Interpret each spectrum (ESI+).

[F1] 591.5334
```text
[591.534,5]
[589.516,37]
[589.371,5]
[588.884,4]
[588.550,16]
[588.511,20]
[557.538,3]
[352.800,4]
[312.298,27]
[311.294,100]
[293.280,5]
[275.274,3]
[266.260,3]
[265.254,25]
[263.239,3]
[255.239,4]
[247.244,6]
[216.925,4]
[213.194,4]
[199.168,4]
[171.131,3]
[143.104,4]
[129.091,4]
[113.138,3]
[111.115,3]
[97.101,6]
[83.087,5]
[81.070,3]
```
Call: Ion formula C38H71O4+; adduct and structure open. Likely class: Fatty Acyls. RT 566 s.
Peak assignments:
- 591.534: C38H71O4+ precursor
- 311.294: C20H39O2+
- 265.254: C18H33O+
- 247.244: C18H31+
- 129.091: C7H13O2+
- 97.101: C7H13+
- 83.087: C6H11+

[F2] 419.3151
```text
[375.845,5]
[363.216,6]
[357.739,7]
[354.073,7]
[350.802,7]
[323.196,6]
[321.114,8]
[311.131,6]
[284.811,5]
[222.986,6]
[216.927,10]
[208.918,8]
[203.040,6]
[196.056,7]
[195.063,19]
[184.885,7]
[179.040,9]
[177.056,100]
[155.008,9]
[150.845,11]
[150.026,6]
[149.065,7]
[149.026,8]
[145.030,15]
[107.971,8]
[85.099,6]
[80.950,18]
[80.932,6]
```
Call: Ion formula C26H43O4+; adduct and structure open. RT 514 s.
Peak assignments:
- 177.056: C10H9O3+

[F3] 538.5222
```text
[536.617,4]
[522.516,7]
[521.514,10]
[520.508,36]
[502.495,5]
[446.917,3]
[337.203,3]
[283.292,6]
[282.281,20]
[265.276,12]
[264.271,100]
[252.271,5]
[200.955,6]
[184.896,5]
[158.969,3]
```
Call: ceramide; Cer 18:1;O2/16:0; C34H67NO3; [M+H]+. Double-bond positions are not determined. RT 584 s.
Peak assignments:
- 520.508: C34H66NO2+ loss of H2O
- 502.495: C34H64NO+ loss of 2 H2O
- 282.281: C18H36NO+
- 264.271: C18H34N+

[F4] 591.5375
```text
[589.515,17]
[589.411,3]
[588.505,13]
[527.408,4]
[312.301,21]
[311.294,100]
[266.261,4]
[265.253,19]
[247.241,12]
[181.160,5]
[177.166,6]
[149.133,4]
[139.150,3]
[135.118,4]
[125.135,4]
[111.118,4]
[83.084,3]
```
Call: Ion formula C38H71O4+; adduct and structure open. Likely class: Fatty Acyls. RT 569 s.
Peak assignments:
- 311.294: C20H39O2+
- 265.253: C18H33O+
- 247.241: C18H31+
- 181.160: C12H21O+
- 135.118: C10H15+

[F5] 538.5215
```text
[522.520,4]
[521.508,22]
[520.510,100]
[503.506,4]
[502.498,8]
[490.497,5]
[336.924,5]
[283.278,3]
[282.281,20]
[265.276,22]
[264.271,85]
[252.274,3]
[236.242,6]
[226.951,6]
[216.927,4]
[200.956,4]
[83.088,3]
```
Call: Cer 18:1;O2/16:0, C34H67NO3, [M+H]+; ceramide by its class-specific fragments. Double-bond positions are not determined. RT 587 s.
Peak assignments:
- 520.510: C34H66NO2+ loss of H2O
- 502.498: C34H64NO+ loss of 2 H2O
- 490.497: C33H64NO+ loss of CH4O2
- 282.281: C18H36NO+
- 264.271: C18H34N+

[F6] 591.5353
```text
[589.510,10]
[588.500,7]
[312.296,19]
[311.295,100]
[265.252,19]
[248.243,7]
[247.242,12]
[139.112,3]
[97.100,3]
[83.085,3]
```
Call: Ion formula C38H71O4+; adduct and structure open. RT 570 s.
Peak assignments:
- 311.295: C20H39O2+
- 265.252: C18H33O+
- 247.242: C18H31+

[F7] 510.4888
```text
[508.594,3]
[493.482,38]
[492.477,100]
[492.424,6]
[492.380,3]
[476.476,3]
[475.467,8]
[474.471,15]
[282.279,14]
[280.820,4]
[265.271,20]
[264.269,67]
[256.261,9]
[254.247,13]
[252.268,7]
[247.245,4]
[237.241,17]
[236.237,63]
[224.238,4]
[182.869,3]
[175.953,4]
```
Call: Level 3: Cer 32:1;O2 | C32H63NO3 | [M+H]+. RT 552 s.
Peak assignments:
- 492.477: C32H62NO2+ loss of H2O
- 282.279: C18H36NO+
- 264.269: C18H34N+
- 254.247: C16H32NO+
- 252.268: C17H34N+
- 236.237: C16H30N+
- 224.238: C15H30N+

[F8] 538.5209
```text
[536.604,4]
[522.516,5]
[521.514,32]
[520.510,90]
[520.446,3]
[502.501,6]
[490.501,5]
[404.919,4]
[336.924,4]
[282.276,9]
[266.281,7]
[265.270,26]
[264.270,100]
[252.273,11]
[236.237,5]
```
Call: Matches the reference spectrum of Cer 18:1;O2/16:0: C34H67NO3, ion [M+H]+. (ceramide). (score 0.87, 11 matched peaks). RT 585 s.
Peak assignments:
- 520.510: C34H66NO2+ loss of H2O
- 502.501: C34H64NO+ loss of 2 H2O
- 490.501: C33H64NO+ loss of CH4O2
- 264.270: C18H34N+

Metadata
Sample origin: Homo sapiens
MS platform: impact
Clinical group: healthy
Extract: ethanol-water (9:1)
Material: feces
Method: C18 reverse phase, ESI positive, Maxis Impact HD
Time: day 12
Project: Malawi Legume Study
Keywords: Stool, metabolomics
